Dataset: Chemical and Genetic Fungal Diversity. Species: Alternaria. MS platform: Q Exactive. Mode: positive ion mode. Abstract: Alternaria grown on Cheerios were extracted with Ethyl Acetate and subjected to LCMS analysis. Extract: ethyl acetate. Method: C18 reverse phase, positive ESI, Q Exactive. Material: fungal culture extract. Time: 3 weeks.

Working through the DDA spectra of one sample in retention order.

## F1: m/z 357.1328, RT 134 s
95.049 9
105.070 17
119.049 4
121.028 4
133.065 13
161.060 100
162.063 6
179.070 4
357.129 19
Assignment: Composition C20H21O6+; not identified further.
Fragment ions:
- 95.049: C6H7O+
- 105.070: C8H9+
- 121.028: C7H5O2+
- 133.065: C9H9O+
- 161.060: C10H9O2+
- 179.070: C10H11O3+

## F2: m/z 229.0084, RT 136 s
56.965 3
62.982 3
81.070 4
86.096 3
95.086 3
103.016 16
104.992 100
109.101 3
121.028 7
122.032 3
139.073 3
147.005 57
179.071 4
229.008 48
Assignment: Not annotated.

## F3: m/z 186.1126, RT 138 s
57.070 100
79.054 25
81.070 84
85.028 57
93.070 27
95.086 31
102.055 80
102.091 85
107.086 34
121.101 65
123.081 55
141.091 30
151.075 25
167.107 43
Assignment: Ion formula probably C9H16NO3+.
Fragment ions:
- 57.070: C4H9+
- 79.054: C6H7+
- 81.070: C6H9+
- 85.028: C4H5O2+
- 93.070: C7H9+ (loss of C2H7NO3)
- 95.086: C7H11+ (loss of C2H5NO3)
- 102.055: C4H8NO2+ (loss of C5H8O)
- 102.091: C5H12NO+ (loss of C4H4O2)
- 107.086: C8H11+ (loss of CH5NO3)
- 123.081: C8H11O+ (loss of CH5NO2)
- 141.091: C8H13O2+ (loss of CH3NO)
- 151.075: C9H11O2+ (loss of H2O + NH3)

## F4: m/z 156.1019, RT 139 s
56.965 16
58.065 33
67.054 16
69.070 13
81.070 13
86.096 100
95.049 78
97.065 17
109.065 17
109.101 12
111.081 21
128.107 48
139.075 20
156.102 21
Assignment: Composition C8H14NO2+; not identified further.
Fragment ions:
- 67.054: C5H7+ (loss of C3H7NO2)
- 69.070: C5H9+ (loss of C3H5NO2)
- 81.070: C6H9+ (loss of C2H5NO2)
- 95.049: C6H7O+ (loss of C2H7NO)
- 97.065: C6H9O+ (loss of C2H5NO)
- 109.065: C7H9O+ (loss of CH5NO)
- 111.081: C7H11O+ (loss of CH3NO)
- 139.075: C8H11O2+ (loss of NH3)
- 156.102: C8H14NO2+ (precursor)

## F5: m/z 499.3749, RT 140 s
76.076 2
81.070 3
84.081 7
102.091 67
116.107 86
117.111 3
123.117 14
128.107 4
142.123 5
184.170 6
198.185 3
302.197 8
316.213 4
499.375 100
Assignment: C27H51N2O6+; most likely C27H50N2O6 as [M+H]+. No structure assigned.
Fragment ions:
- 84.081: C5H10N+
- 102.091: C5H12NO+
- 116.107: C6H14NO+
- 123.117: C9H15+
- 128.107: C7H14NO+
- 142.123: C8H16NO+
- 184.170: C11H22NO+
- 302.197: C15H28NO5+
- 316.213: C16H30NO5+
- 499.375: C27H51N2O6+ (precursor)

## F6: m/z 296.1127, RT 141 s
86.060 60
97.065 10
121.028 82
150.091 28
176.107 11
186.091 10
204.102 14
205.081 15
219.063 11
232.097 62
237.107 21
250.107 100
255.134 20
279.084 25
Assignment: C14H18NO6+; most likely C14H17NO6 as [M+H]+. No structure assigned.
Fragment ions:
- 86.060: C4H8NO+
- 97.065: C6H9O+
- 121.028: C7H5O2+
- 150.091: C9H12NO+
- 176.107: C11H14NO+
- 186.091: C12H12NO+
- 204.102: C12H14NO2+ (loss of C2H4O4)
- 232.097: C13H14NO3+ (loss of CH2O2 + H2O)
- 250.107: C13H16NO4+ (loss of CH2O2)

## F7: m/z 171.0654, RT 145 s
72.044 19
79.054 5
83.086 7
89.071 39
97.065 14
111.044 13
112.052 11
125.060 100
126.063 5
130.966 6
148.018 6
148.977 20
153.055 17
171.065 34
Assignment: C8H11O4+; most likely C8H10O4 as [M+H]+. No structure assigned.
Structure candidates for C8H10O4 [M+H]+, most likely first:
- Penicillic acid, C=C(C)C(=O)C(=CC(=O)O)OC 0.15
- 5-hydroxy-4-methoxy-5-prop-1-en-2-ylfuran-2-one, C=C(C)C1(O)OC(=O)C=C1OC 0.06
- none of these 0.79
Fragment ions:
- 79.054: C6H7+ (loss of C2H4O4)
- 83.086: C6H11+ (loss of C2O4)
- 97.065: C6H9O+ (loss of C2H2O3)
- 111.044: C6H7O2+ (loss of C2H4O2)
- 125.060: C7H9O2+ (loss of CH2O2)
- 153.055: C8H9O3+ (loss of H2O)
- 171.065: C8H11O4+ (precursor)

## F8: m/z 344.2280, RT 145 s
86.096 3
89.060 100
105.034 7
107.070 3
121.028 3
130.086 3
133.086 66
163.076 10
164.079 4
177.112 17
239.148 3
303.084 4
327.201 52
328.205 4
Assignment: [M+NH4]+ of C14H30O8: heptaethylene glycol, OCCOCCOCCOCCOCCOCCOCCO.
Structure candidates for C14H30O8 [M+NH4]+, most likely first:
- heptaethylene glycol, OCCOCCOCCOCCOCCOCCOCCO 0.94
- none of these 0.06
Fragment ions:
- 89.060: C4H9O2+
- 105.034: C7H5O+
- 133.086: C6H13O3+
- 163.076: C10H11O2+
- 177.112: C8H17O4+
- 327.201: C14H31O8+ (loss of NH3)

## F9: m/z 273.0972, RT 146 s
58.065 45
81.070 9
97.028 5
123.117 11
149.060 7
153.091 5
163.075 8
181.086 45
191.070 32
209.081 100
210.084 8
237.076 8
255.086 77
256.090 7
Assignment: C12H17O7+; most likely C12H16O7 as [M+H]+. No structure assigned.
Fragment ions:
- 81.070: C6H9+
- 97.028: C5H5O2+
- 123.117: C9H15+
- 149.060: C9H9O2+
- 153.091: C9H13O2+
- 163.075: C10H11O2+
- 181.086: C10H13O3+ (loss of C2H4O4)
- 191.070: C11H11O3+ (loss of CH6O4)
- 209.081: C11H13O4+ (loss of CH2O2 + H2O)
- 237.076: C12H13O5+ (loss of 2 H2O)
- 255.086: C12H15O6+ (loss of H2O)

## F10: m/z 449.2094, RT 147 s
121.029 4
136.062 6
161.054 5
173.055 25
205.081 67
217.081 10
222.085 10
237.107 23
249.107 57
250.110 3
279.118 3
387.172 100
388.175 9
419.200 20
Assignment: No annotation.

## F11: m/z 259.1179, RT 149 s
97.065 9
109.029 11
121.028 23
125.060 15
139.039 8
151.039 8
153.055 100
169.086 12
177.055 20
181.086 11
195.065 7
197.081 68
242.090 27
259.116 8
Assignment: C12H19O6+; most likely C12H18O6 as [M+H]+. No structure assigned.
Structure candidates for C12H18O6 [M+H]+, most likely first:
- COC(=O)C1=COC(C)C2C1C(O)C(O)C2(C)O 0.08
- COC(=O)C1=COC(O)C2C(C)OC(OC)CC12 (in silico) 0.06
- Murranolide A, COC(CC1(OC)C=CC(=O)O1)C1OC1C(C)O 0.04
- none of these 0.82
Fragment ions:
- 97.065: C6H9O+
- 109.029: C6H5O2+
- 121.028: C7H5O2+
- 125.060: C7H9O2+
- 139.039: C7H7O3+
- 153.055: C8H9O3+
- 169.086: C9H13O3+ (loss of C3H6O3)
- 177.055: C10H9O3+ (loss of C2H10O3)
- 181.086: C10H13O3+ (loss of C2H6O3)
- 195.065: C10H11O4+ (loss of C2H8O2)
- 197.081: C10H13O4+ (loss of C2H6O2)
- 259.116: C12H19O6+ (precursor)

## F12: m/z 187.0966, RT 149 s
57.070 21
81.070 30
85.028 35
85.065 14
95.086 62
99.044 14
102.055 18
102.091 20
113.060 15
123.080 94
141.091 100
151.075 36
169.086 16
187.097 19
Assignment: Composition C9H15O4+; not identified further.
Fragment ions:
- 57.070: C4H9+
- 81.070: C6H9+
- 85.028: C4H5O2+
- 85.065: C5H9O+
- 95.086: C7H11+ (loss of C2H4O4)
- 99.044: C5H7O2+ (loss of C4H8O2)
- 113.060: C6H9O2+ (loss of C3H6O2)
- 123.080: C8H11O+ (loss of CH2O2 + H2O)
- 141.091: C8H13O2+ (loss of CH2O2)
- 151.075: C9H11O2+ (loss of 2 H2O)
- 169.086: C9H13O3+ (loss of H2O)
- 187.097: C9H15O4+ (precursor)

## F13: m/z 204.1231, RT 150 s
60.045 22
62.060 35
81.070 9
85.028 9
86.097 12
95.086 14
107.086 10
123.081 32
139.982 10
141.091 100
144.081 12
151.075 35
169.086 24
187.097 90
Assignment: Composition C9H18NO4+; not identified further.
Fragment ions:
- 81.070: C6H9+
- 85.028: C4H5O2+
- 95.086: C7H11+
- 107.086: C8H11+ (loss of CH7NO4)
- 123.081: C8H11O+ (loss of CH7NO3)
- 141.091: C8H13O2+ (loss of CH5NO2)
- 151.075: C9H11O2+ (loss of 2 H2O + NH3)
- 169.086: C9H13O3+ (loss of H2O + NH3)
- 187.097: C9H15O4+ (loss of NH3)

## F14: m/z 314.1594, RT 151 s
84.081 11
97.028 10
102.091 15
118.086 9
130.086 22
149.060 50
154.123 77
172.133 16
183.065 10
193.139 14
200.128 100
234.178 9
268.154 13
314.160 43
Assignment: C15H24NO6+; most likely C15H23NO6 as [M+H]+. No structure assigned.
Fragment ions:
- 84.081: C5H10N+
- 97.028: C5H5O2+
- 102.091: C5H12NO+
- 118.086: C5H12NO2+
- 130.086: C6H12NO2+
- 149.060: C9H9O2+
- 154.123: C9H16NO+
- 172.133: C9H18NO2+
- 183.065: C9H11O4+
- 200.128: C10H18NO3+
- 268.154: C14H22NO4+ (loss of CH2O2)
- 314.160: C15H24NO6+ (precursor)

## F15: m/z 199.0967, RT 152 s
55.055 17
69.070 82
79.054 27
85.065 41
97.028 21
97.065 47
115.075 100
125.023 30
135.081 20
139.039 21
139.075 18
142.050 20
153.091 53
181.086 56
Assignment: C10H15O4+; most likely C10H14O4 as [M+H]+. No structure assigned.
Fragment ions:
- 55.055: C4H7+
- 69.070: C5H9+
- 79.054: C6H7+
- 85.065: C5H9O+
- 97.028: C5H5O2+
- 97.065: C6H9O+
- 115.075: C6H11O2+ (loss of C4H4O2)
- 125.023: C6H5O3+ (loss of C4H10O)
- 135.081: C9H11O+ (loss of CH2O2 + H2O)
- 139.039: C7H7O3+ (loss of C3H8O)
- 139.075: C8H11O2+ (loss of C2H4O2)
- 153.091: C9H13O2+ (loss of CH2O2)
- 181.086: C10H13O3+ (loss of H2O)

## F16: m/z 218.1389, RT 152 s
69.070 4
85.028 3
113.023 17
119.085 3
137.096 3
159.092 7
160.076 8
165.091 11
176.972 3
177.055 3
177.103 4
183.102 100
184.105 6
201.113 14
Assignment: C10H20NO4+; most likely C10H16O4 as [M+NH4]+. No structure assigned.
Fragment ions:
- 113.023: C5H5O3+
- 165.091: C10H13O2+ (loss of 2 H2O + NH3)
- 183.102: C10H15O3+ (loss of H2O + NH3)
- 201.113: C10H17O4+ (loss of NH3)

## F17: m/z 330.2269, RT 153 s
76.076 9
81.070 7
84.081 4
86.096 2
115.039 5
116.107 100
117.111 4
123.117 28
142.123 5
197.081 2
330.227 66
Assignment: C17H32NO5+; most likely C17H31NO5 as [M+H]+. No structure assigned.
Structure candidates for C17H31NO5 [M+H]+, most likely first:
- COCCN1C(C)(C)CC(OC(=O)CCCC(=O)O)CC1(C)C (in silico) 0.09
- COCCN1C(C)(C)CC(OC(=O)CCC(=O)OC)CC1(C)C (in silico) 0.06
- none of these 0.85
Fragment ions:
- 76.076: C3H10NO+
- 81.070: C6H9+
- 84.081: C5H10N+
- 115.039: C5H7O3+
- 116.107: C6H14NO+
- 123.117: C9H15+
- 142.123: C8H16NO+
- 330.227: C17H32NO5+ (precursor)

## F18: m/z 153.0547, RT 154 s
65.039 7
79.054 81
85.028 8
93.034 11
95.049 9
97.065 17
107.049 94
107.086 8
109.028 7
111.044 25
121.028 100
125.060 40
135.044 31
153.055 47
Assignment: Composition C8H9O3+; not identified further.
Fragment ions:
- 65.039: C5H5+ (loss of C3H4O3)
- 79.054: C6H7+ (loss of C2H2O3)
- 85.028: C4H5O2+ (loss of C4H4O)
- 93.034: C6H5O+ (loss of C2H4O2)
- 95.049: C6H7O+ (loss of C2H2O2)
- 97.065: C6H9O+ (loss of C2O2)
- 107.049: C7H7O+ (loss of CH2O2)
- 109.028: C6H5O2+ (loss of C2H4O)
- 111.044: C6H7O2+ (loss of C2H2O)
- 121.028: C7H5O2+ (loss of CH4O)
- 125.060: C7H9O2+ (loss of CO)
- 135.044: C8H7O2+ (loss of H2O)
- 153.055: C8H9O3+ (precursor)

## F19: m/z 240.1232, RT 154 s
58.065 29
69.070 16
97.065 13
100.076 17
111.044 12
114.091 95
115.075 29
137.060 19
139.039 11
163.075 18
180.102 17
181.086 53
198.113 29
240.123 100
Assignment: C12H18NO4+; most likely C12H17NO4 as [M+H]+. No structure assigned.
Fragment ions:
- 58.065: C3H8N+
- 69.070: C5H9+
- 97.065: C6H9O+
- 100.076: C5H10NO+
- 111.044: C6H7O2+
- 114.091: C6H12NO+
- 115.075: C6H11O2+
- 137.060: C8H9O2+
- 139.039: C7H7O3+
- 163.075: C10H11O2+ (loss of C2H7NO2)
- 180.102: C10H14NO2+ (loss of C2H4O2)
- 181.086: C10H13O3+ (loss of C2H5NO)
- 198.113: C10H16NO3+ (loss of C2H2O)
- 240.123: C12H18NO4+ (precursor)

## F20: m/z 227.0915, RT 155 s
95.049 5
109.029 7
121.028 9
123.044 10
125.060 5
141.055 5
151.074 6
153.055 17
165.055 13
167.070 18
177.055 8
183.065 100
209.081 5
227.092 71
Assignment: C11H15O5+; most likely C11H14O5 as [M+H]+. No structure assigned.
Structure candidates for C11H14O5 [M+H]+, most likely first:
- pyrenocine B, COc1cc(=O)oc(C)c1C(=O)CC(C)O 0.11
- Sarracenin, COC(=O)C1=COC2OC3CC1C2C(C)O3 0.07
- Isochlamydosporol, COc1cc(=O)oc2c1C(O)OC(C)C2C 0.04
- pyrenocine S, COc1cc(=O)oc2c1COC(C)C2(C)O 0.03
- none of these 0.75
Fragment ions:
- 95.049: C6H7O+
- 109.029: C6H5O2+
- 121.028: C7H5O2+
- 123.044: C7H7O2+
- 125.060: C7H9O2+
- 141.055: C7H9O3+ (loss of C4H6O2)
- 153.055: C8H9O3+ (loss of C3H6O2)
- 165.055: C9H9O3+ (loss of C2H6O2)
- 167.070: C9H11O3+ (loss of C2H4O2)
- 177.055: C10H9O3+ (loss of CH6O2)
- 183.065: C9H11O4+ (loss of C2H4O)
- 209.081: C11H13O4+ (loss of H2O)
- 227.092: C11H15O5+ (precursor)

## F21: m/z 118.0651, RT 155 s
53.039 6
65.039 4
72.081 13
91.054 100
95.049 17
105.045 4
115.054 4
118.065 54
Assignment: Composition C8H8N+; not identified further.
Fragment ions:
- 53.039: C4H5+ (loss of C4H3N)
- 91.054: C7H7+ (loss of HCN)
- 118.065: C8H8N+ (precursor)

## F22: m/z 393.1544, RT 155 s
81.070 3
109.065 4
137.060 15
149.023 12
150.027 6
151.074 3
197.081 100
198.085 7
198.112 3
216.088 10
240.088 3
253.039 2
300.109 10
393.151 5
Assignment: Composition C20H25O8+; not identified further.
Fragment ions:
- 109.065: C7H9O+
- 137.060: C8H9O2+
- 149.023: C8H5O3+
- 197.081: C10H13O4+
- 393.151: C20H25O8+ (precursor)

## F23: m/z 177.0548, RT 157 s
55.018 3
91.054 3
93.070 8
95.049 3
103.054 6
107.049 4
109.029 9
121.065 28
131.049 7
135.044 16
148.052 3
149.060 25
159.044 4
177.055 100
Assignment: Composition C10H9O3+; not identified further.
Fragment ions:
- 55.018: C3H3O+
- 91.054: C7H7+ (loss of C3H2O3)
- 93.070: C7H9+ (loss of C3O3)
- 95.049: C6H7O+ (loss of C4H2O2)
- 103.054: C8H7+ (loss of C2H2O3)
- 107.049: C7H7O+ (loss of C3H2O2)
- 109.029: C6H5O2+ (loss of C4H4O)
- 121.065: C8H9O+ (loss of C2O2)
- 131.049: C9H7O+ (loss of CH2O2)
- 135.044: C8H7O2+ (loss of C2H2O)
- 148.052: C9H8O2+•
- 149.060: C9H9O2+ (loss of CO)
- 159.044: C10H7O2+ (loss of H2O)
- 177.055: C10H9O3+ (precursor)

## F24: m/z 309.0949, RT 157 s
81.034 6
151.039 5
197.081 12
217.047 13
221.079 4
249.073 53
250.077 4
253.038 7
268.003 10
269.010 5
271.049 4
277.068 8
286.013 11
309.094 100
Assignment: C13H18NaO7+; most likely C13H18O7 as [M+Na]+. No structure assigned.
Fragment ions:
- 81.034: C5H5O+
- 151.039: C8H7O3+
- 197.081: C10H13O4+
- 217.047: C10H10NaO4+ (loss of C3H8O3)
- 221.079: C10H14NaO4+ (loss of C3H4O3)
- 249.073: C11H14NaO5+ (loss of C2H4O2)
- 277.068: C12H14NaO6+ (loss of CH4O)
- 309.094: C13H18NaO7+ (precursor)

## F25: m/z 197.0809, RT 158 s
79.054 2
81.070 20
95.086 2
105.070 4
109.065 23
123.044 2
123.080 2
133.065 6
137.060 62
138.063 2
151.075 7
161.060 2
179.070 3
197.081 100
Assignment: Level 3: related to the [M+H]+ ion of Terrein, CCCC1CC(=O)C(=O)C1=O, with +C2H2O (+42.0106 Da). Formula C10H12O4, [M+H]+. Suggests an acetyl group added. The scaffold is a hypothesis.
Fragment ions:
- 79.054: C6H7+
- 81.070: C6H9+
- 109.065: C7H9O+ (loss of C3H4O3)
- 123.080: C8H11O+ (loss of C2H2O3)
- 133.065: C9H9O+ (loss of CH2O2 + H2O)
- 137.060: C8H9O2+ (loss of C2H4O2)
- 151.075: C9H11O2+ (loss of CH2O2)
- 161.060: C10H9O2+ (loss of 2 H2O)
- 179.070: C10H11O3+ (loss of H2O)
- 197.081: C10H13O4+ (precursor)

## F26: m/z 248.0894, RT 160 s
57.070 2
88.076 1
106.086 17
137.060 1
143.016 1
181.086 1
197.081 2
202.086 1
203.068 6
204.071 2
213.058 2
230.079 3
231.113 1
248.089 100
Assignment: C11H15NNaO4+; most likely C11H15NO4 as [M+Na]+. No structure assigned.
Fragment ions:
- 57.070: C4H9+
- 88.076: C4H10NO+
- 106.086: C4H12NO2+
- 137.060: C8H9O2+
- 181.086: C10H13O3+ (loss of CH2NNaO)
- 197.081: C10H13O4+ (loss of CH2NNa)
- 203.068: C10H12NaO3+ (loss of CH3NO)
- 230.079: C11H13NNaO3+ (loss of H2O)
- 248.089: C11H15NNaO4+ (precursor)

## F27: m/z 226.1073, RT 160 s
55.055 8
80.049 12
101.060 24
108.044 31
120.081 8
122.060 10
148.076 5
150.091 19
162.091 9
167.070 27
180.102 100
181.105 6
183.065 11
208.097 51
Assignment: C11H16NO4+; most likely C11H15NO4 as [M+H]+. No structure assigned.
Structure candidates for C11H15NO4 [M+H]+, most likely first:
- 5-[2-formyl-5-(hydroxymethyl)pyrrol-1-yl]pentanoic acid, O=Cc1ccc(CO)n1CCCCC(=O)O (in silico) 0.11
- none of these 0.89
Fragment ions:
- 55.055: C4H7+
- 80.049: C5H6N+
- 101.060: C5H9O2+
- 108.044: C6H6NO+
- 120.081: C8H10N+
- 122.060: C7H8NO+
- 148.076: C9H10NO+ (loss of C2H6O3)
- 150.091: C9H12NO+ (loss of C2H4O3)
- 162.091: C10H12NO+ (loss of CH2O2 + H2O)
- 167.070: C9H11O3+ (loss of C2H5NO)
- 180.102: C10H14NO2+ (loss of CH2O2)
- 183.065: C9H11O4+ (loss of C2H5N)
- 208.097: C11H14NO3+ (loss of H2O)

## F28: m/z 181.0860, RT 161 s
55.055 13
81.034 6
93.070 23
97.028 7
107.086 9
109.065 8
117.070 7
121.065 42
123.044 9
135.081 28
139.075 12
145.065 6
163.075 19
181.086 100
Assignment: Composition C10H13O3+; not identified further.
Fragment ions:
- 55.055: C4H7+
- 81.034: C5H5O+
- 93.070: C7H9+ (loss of C3H4O3)
- 97.028: C5H5O2+ (loss of C5H8O)
- 107.086: C8H11+ (loss of C2H2O3)
- 109.065: C7H9O+ (loss of C3H4O2)
- 117.070: C9H9+ (loss of CH2O2 + H2O)
- 121.065: C8H9O+ (loss of C2H4O2)
- 123.044: C7H7O2+ (loss of C3H6O)
- 135.081: C9H11O+ (loss of CH2O2)
- 139.075: C8H11O2+ (loss of C2H2O)
- 145.065: C10H9O+ (loss of 2 H2O)
- 163.075: C10H11O2+ (loss of H2O)
- 181.086: C10H13O3+ (precursor)

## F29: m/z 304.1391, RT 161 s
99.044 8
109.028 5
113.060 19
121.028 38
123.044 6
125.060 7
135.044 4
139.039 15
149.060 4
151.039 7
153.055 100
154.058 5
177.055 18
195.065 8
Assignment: C13H22NO7+; most likely C13H18O7 as [M+NH4]+. No structure assigned.
Fragment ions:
- 99.044: C5H7O2+
- 109.028: C6H5O2+
- 113.060: C6H9O2+
- 121.028: C7H5O2+
- 123.044: C7H7O2+
- 125.060: C7H9O2+
- 135.044: C8H7O2+
- 139.039: C7H7O3+
- 149.060: C9H9O2+
- 151.039: C8H7O3+
- 153.055: C8H9O3+
- 177.055: C10H9O3+
- 195.065: C10H11O4+

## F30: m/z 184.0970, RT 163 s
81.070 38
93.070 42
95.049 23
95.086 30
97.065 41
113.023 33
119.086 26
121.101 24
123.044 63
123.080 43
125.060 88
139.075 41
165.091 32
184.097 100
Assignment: C9H14NO3+; most likely C9H13NO3 as [M+H]+. No structure assigned.
Structure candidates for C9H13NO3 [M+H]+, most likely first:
- 3-Aipta, CC(=O)C1=C(O)C(C(C)C)NC1=O 0.19
- none of these 0.81
Fragment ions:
- 81.070: C6H9+
- 93.070: C7H9+ (loss of C2H5NO3)
- 95.049: C6H7O+ (loss of C3H7NO2)
- 95.086: C7H11+ (loss of C2H3NO3)
- 97.065: C6H9O+ (loss of C3H5NO2)
- 113.023: C5H5O3+ (loss of C4H9N)
- 123.044: C7H7O2+ (loss of C2H7NO)
- 123.080: C8H11O+ (loss of CH3NO2)
- 125.060: C7H9O2+ (loss of C2H5NO)
- 139.075: C8H11O2+ (loss of CH3NO)
- 184.097: C9H14NO3+ (precursor)

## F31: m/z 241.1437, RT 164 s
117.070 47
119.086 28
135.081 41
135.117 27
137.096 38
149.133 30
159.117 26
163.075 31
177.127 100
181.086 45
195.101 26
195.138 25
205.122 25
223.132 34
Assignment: C13H21O4+; most likely C13H20O4 as [M+H]+. No structure assigned.
Fragment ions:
- 117.070: C9H9+
- 119.086: C9H11+
- 135.081: C9H11O+
- 135.117: C10H15+
- 137.096: C9H13O+
- 149.133: C11H17+ (loss of C2H4O4)
- 159.117: C12H15+ (loss of CH6O4)
- 163.075: C10H11O2+ (loss of C3H10O2)
- 177.127: C12H17O+ (loss of CH2O2 + H2O)
- 181.086: C10H13O3+ (loss of C3H8O)
- 195.101: C11H15O3+ (loss of C2H6O)
- 195.138: C12H19O2+ (loss of CH2O2)
- 205.122: C13H17O2+ (loss of 2 H2O)
- 223.132: C13H19O3+ (loss of H2O)

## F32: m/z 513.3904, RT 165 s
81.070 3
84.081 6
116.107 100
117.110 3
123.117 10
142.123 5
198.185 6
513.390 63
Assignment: Composition C28H53N2O6+; not identified further.
Fragment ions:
- 84.081: C5H10N+
- 116.107: C6H14NO+
- 123.117: C9H15+
- 142.123: C8H16NO+
- 198.185: C12H24NO+
- 513.390: C28H53N2O6+ (precursor)

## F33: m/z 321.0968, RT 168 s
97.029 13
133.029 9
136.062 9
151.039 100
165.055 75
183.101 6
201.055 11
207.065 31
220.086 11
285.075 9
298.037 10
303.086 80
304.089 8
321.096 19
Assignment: C16H17O7+; most likely C16H16O7 as [M+H]+. No structure assigned.
Fragment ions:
- 97.029: C5H5O2+
- 133.029: C8H5O2+
- 151.039: C8H7O3+
- 165.055: C9H9O3+
- 201.055: C12H9O3+
- 207.065: C11H11O4+
- 285.075: C16H13O5+ (loss of 2 H2O)
- 303.086: C16H15O6+ (loss of H2O)
- 321.096: C16H17O7+ (precursor)
